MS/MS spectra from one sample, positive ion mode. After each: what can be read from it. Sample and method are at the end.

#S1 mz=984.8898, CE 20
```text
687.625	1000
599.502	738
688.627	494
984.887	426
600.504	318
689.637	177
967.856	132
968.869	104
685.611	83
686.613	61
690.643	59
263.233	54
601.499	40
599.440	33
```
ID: Composition C63H118NO6+; not identified further. Class: Glycerolipids. Observed at 10.4 min.
Peak assignments: 984.887 C63H118NO6+ (precursor); 968.869 C62H114NO6+ (CH4 lost); 687.625 C45H83O4+; 685.611 C45H81O4+; 599.502 C39H67O4+

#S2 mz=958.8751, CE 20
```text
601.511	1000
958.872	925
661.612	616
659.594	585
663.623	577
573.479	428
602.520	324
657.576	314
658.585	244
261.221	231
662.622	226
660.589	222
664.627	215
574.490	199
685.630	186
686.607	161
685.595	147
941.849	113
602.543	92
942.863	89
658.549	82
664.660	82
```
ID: Precursor ion composition C61H116NO6+; no structure assigned. Observed at 10.5 min.
Peak assignments: 958.872 C61H116NO6+ (precursor); 941.849 C61H113O6+ (NH3 lost); 686.607 C44H80NO4+; 685.630 C42H85O6+; 664.660 C43H86NO3+; 661.612 C43H81O4+; 660.589 C42H78NO4+; 659.594 C43H79O4+; 261.221 C18H29O+

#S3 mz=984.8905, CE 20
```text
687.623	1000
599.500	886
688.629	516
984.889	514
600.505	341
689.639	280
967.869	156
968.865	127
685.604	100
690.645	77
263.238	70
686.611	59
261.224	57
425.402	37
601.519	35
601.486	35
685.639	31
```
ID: Lipid: TG 60:4 (C63H114O6, [M+NH4]+). Only the total of carbons and double bonds is known. Observed at 10.5 min.
Peak assignments: 984.889 C63H118NO6+ (precursor); 968.865 C62H114NO6+ (CH4 lost); 967.869 C63H115O6+ (NH3 lost); 686.611 C44H80NO4+; 685.604 C44H79NO4+•; 263.238 C18H31O+

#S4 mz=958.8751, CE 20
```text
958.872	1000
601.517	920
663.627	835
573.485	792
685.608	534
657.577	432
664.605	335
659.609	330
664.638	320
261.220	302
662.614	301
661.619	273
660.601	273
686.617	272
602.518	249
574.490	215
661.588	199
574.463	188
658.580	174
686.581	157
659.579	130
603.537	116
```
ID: Level 4: C61H116NO6+. Observed at 10.5 min.
Peak assignments: 958.872 C61H116NO6+ (precursor); 686.617 C45H82O4+•; 686.581 C44H78O5+•; 663.627 C43H83O4+; 603.537 C39H71O4+; 601.517 C39H69O4+; 574.463 C36H62O5+•; 573.485 C37H65O4+; 261.220 C18H29O+

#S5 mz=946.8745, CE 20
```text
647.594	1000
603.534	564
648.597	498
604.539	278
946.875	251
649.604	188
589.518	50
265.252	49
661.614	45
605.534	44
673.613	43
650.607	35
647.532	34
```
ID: [M+NH4]+ of TG 57:2, C60H112O6 (rule-based lipid annotation). Sum composition; the individual chains are not resolved. Observed at 10.5 min.
Peak assignments: 946.875 C60H116NO6+ (precursor); 673.613 C44H81O4+; 661.614 C43H81O4+; 647.594 C42H79O4+; 603.534 C39H71O4+; 589.518 C38H69O4+; 265.252 C18H33O+

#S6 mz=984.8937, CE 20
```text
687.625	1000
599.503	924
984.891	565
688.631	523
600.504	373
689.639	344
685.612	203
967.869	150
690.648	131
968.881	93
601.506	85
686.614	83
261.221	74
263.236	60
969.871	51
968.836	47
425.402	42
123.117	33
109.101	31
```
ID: Lipid: TG 60:4 (C63H114O6, [M+NH4]+). Sum composition; the individual chains are not resolved. Observed at 10.5 min.
Peak assignments: 984.891 C63H118NO6+ (precursor); 967.869 C63H115O6+ (NH3 lost); 687.625 C45H83O4+; 685.612 C45H81O4+; 599.503 C39H67O4+; 263.236 C18H31O+; 261.221 C18H29O+

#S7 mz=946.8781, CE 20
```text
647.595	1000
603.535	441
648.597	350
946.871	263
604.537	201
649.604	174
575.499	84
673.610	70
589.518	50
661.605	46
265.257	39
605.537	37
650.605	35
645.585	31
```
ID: [M+NH4]+ of TG 57:2, C60H112O6 (rule-based lipid annotation). Sum composition; the individual chains are not resolved. Observed at 10.5 min.
Peak assignments: 946.871 C60H116NO6+ (precursor); 673.610 C44H81O4+; 647.595 C42H79O4+; 603.535 C39H71O4+; 589.518 C38H69O4+

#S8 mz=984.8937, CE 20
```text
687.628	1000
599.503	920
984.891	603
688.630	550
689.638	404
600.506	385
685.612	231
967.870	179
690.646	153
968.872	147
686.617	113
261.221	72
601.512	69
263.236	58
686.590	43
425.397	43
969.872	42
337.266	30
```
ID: Level 3: TG 60:4 | C63H114O6 | [M+NH4]+. Observed at 10.5 min.
Peak assignments: 984.891 C63H118NO6+ (precursor); 968.872 C63H116O6+•; 967.870 C63H115O6+ (NH3 lost); 687.628 C45H83O4+; 685.612 C45H81O4+; 599.503 C39H67O4+; 425.397 C27H53O3+; 263.236 C18H31O+; 261.221 C18H29O+

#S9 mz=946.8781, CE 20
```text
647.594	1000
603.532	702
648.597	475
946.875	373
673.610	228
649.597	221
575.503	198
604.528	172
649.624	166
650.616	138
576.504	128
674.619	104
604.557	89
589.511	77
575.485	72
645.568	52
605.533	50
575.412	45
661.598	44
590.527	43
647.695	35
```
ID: Composition C60H116NO6+; not identified further. Class: Glycerolipids. Observed at 10.5 min.
Peak assignments: 946.875 C60H116NO6+ (precursor); 674.619 C44H82O4+•; 673.610 C44H81O4+; 647.594 C42H79O4+; 604.528 C38H70NO4+; 603.532 C39H71O4+; 575.503 C37H67O4+

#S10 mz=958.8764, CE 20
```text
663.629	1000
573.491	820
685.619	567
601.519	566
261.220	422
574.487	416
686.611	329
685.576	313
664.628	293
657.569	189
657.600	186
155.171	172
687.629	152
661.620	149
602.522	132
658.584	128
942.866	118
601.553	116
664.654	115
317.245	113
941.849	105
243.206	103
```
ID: Composition C61H116NO6+; not identified further. Class: Glycerolipids. Observed at 10.5 min.
Peak assignments: 942.866 C61H114O6+•; 941.849 C61H113O6+ (NH3 lost); 687.629 C45H83O4+; 686.611 C44H80NO4+; 664.654 C47H84O+•; 664.628 C42H82NO4+; 663.629 C43H83O4+; 657.600 C40H81O6+; 657.569 C42H75NO4+•; 601.553 C40H73O3+; 601.519 C39H69O4+; 573.491 C37H65O4+; 261.220 C18H29O+

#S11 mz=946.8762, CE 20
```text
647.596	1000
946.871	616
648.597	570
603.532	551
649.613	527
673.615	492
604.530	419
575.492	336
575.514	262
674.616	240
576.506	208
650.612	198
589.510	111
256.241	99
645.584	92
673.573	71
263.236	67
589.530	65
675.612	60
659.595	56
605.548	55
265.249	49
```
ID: Level 4: C60H116NO6+. Observed at 10.5 min.
Peak assignments: 946.871 C60H116NO6+ (precursor); 673.615 C44H81O4+; 659.595 C43H79O4+; 650.612 C41H80NO4+; 649.613 C42H81O4+; 647.596 C42H79O4+; 645.584 C42H77O4+; 605.548 C39H73O4+; 604.530 C38H70NO4+; 603.532 C39H71O4+; 589.510 C37H67NO4+•; 575.492 C36H65NO4+•; 263.236 C18H31O+

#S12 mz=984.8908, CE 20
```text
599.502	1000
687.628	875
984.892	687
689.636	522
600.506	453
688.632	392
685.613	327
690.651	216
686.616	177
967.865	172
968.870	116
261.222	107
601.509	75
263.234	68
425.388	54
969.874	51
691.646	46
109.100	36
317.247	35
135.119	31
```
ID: [M+NH4]+ of TG 60:4, C63H114O6 (rule-based lipid annotation). Observed at 10.5 min.
Peak assignments: 984.892 C63H118NO6+ (precursor); 967.865 C63H115O6+ (NH3 lost); 687.628 C45H83O4+; 685.613 C45H81O4+; 599.502 C39H67O4+; 261.222 C18H29O+

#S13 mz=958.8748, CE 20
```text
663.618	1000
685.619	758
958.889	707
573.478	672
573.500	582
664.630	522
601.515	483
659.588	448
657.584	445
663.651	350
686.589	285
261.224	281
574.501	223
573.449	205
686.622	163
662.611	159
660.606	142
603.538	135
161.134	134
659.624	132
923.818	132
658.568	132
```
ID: Composition C61H116NO6+; not identified further. Class: Glycerolipids. Observed at 10.5 min.
Peak assignments: 958.889 C61H116NO6+ (precursor); 686.589 C44H78O5+•; 662.611 C42H80NO4+; 660.606 C43H80O4+•; 659.624 C43H81NO3+•; 659.588 C42H77NO4+•; 657.584 C43H77O4+; 603.538 C39H71O4+; 601.515 C39H69O4+; 573.478 C36H63NO4+•

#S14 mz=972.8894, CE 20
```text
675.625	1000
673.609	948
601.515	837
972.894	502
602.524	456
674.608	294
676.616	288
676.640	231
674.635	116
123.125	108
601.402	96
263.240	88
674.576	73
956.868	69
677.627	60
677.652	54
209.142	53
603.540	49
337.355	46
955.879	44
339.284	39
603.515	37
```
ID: Composition C62H118NO6+; not identified further. Observed at 10.5 min.
Peak assignments: 972.894 C62H118NO6+ (precursor); 956.868 C61H114NO6+ (CH4 lost); 675.625 C44H83O4+; 674.608 C43H80NO4+; 674.576 C42H76NO5+; 673.609 C44H81O4+; 602.524 C39H70O4+•

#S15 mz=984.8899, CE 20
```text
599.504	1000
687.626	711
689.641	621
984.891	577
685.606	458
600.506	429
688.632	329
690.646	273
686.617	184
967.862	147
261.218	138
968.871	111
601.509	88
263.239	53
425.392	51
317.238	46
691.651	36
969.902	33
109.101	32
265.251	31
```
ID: triacylglycerol; TG 60:4; C63H114O6; [M+NH4]+. Sum composition; the individual chains are not resolved. Observed at 10.5 min.
Peak assignments: 984.891 C63H118NO6+ (precursor); 968.871 C63H116O6+•; 689.641 C45H85O4+; 687.626 C45H83O4+; 686.617 C45H82O4+•; 599.504 C39H67O4+; 263.239 C18H31O+

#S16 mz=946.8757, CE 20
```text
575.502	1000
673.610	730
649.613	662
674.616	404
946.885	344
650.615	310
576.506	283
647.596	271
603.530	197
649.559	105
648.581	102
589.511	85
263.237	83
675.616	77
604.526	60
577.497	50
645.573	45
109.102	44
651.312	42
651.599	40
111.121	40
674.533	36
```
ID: Lipid: TG 57:2 (C60H112O6, [M+NH4]+). Only the total of carbons and double bonds is known. Observed at 10.5 min.
Peak assignments: 946.885 C60H116NO6+ (precursor); 673.610 C44H81O4+; 649.613 C42H81O4+; 647.596 C42H79O4+; 575.502 C37H67O4+; 263.237 C18H31O+

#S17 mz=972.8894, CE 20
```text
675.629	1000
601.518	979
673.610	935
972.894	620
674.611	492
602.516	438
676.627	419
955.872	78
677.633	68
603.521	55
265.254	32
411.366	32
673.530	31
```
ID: Composition C62H118NO6+; not identified further. Class: Glycerolipids. Observed at 10.5 min.
Peak assignments: 972.894 C62H118NO6+ (precursor); 955.872 C62H115O6+ (NH3 lost); 676.627 C43H82NO4+; 675.629 C44H83O4+; 674.611 C43H80NO4+; 673.610 C44H81O4+; 602.516 C38H68NO4+; 601.518 C39H69O4+

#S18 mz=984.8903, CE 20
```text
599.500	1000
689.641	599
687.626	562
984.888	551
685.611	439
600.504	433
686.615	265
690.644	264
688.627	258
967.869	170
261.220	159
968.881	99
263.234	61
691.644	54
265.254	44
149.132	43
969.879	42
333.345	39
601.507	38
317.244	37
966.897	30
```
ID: Precursor ion composition C63H118NO6+; no structure assigned. Observed at 10.6 min.
Peak assignments: 984.888 C63H118NO6+ (precursor); 967.869 C63H115O6+ (NH3 lost); 689.641 C45H85O4+; 687.626 C45H83O4+; 685.611 C45H81O4+; 599.500 C39H67O4+; 265.254 C18H33O+; 261.220 C18H29O+; 149.132 C11H17+

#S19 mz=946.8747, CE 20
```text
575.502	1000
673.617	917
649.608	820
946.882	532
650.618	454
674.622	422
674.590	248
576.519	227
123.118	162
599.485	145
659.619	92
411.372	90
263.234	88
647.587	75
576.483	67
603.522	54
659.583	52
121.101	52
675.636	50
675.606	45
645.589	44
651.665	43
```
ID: Composition C60H116NO6+; not identified further. Class: Glycerolipids. Observed at 10.6 min.
Peak assignments: 946.882 C60H116NO6+ (precursor); 673.617 C44H81O4+; 659.619 C40H83O6+; 651.665 C43H87O3+; 576.519 C33H70NO6+; 575.502 C37H67O4+; 123.118 C9H15+; 121.101 C9H13+

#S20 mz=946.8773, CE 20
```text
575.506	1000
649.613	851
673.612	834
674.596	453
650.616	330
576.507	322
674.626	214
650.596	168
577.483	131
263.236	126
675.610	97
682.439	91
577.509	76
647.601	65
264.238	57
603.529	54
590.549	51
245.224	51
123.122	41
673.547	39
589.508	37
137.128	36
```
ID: Composition C60H116NO6+; not identified further. Class: Glycerolipids. Observed at 10.6 min.
Peak assignments: 674.626 C40H84NO6+; 673.612 C44H81O4+; 649.613 C42H81O4+; 647.601 C42H79O4+; 590.549 C38H72NO3+; 577.483 C36H65O5+; 575.506 C37H67O4+; 263.236 C18H31O+

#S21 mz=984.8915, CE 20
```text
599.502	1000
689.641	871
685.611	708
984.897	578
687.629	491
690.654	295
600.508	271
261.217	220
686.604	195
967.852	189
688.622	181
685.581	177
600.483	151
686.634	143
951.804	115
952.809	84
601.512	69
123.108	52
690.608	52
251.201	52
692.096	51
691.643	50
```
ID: triacylglycerol; TG 60:4; C63H114O6; [M+NH4]+. Sum composition; the individual chains are not resolved. Observed at 10.6 min.
Peak assignments: 984.897 C63H118NO6+ (precursor); 689.641 C45H85O4+; 688.622 C44H82NO4+; 687.629 C45H83O4+; 685.611 C45H81O4+; 685.581 C44H77O5+; 599.502 C39H67O4+; 251.201 C16H27O2+

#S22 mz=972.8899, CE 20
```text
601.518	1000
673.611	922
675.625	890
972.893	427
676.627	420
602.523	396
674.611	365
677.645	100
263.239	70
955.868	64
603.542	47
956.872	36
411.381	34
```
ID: Composition C62H118NO6+; not identified further. Observed at 10.6 min.
Peak assignments: 972.893 C62H118NO6+ (precursor); 955.868 C62H115O6+ (NH3 lost); 677.645 C44H85O4+; 675.625 C44H83O4+; 674.611 C43H80NO4+; 673.611 C44H81O4+; 601.518 C39H69O4+

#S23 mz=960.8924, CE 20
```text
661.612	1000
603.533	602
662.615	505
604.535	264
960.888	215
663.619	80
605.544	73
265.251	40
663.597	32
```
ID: Lipid: TG 58:2 (C61H114O6, [M+NH4]+). Only the total of carbons and double bonds is known. Observed at 10.6 min.
Peak assignments: 960.888 C61H118NO6+ (precursor); 661.612 C43H81O4+; 603.533 C39H71O4+

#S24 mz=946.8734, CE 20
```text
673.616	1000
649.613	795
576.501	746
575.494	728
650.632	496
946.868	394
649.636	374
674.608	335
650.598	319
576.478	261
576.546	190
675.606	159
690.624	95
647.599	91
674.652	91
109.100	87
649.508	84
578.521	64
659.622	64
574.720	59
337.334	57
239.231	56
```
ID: Composition C60H116NO6+; not identified further. Class: Glycerolipids. Observed at 10.6 min.
Peak assignments: 674.608 C43H80NO4+; 673.616 C44H81O4+; 649.613 C42H81O4+; 647.599 C42H79O4+; 576.501 C36H66NO4+; 576.478 C36H64O5+•; 575.494 C36H65NO4+•; 109.100 C8H13+

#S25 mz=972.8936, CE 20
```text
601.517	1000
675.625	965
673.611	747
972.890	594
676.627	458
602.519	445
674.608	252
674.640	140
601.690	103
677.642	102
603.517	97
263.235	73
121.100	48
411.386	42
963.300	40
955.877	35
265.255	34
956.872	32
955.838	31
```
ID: Composition C62H118NO6+; not identified further. Class: Glycerolipids. Observed at 10.6 min.
Peak assignments: 972.890 C62H118NO6+ (precursor); 677.642 C44H85O4+; 675.625 C44H83O4+; 674.608 C43H80NO4+; 673.611 C44H81O4+; 601.517 C39H69O4+

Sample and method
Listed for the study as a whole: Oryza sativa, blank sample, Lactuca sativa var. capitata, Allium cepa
Instrument: Waters Xevo G2 Q-Tof
Sample metadata: cultivar: Kurofune edamame; tissue: seed; organism: Glycine max
Study: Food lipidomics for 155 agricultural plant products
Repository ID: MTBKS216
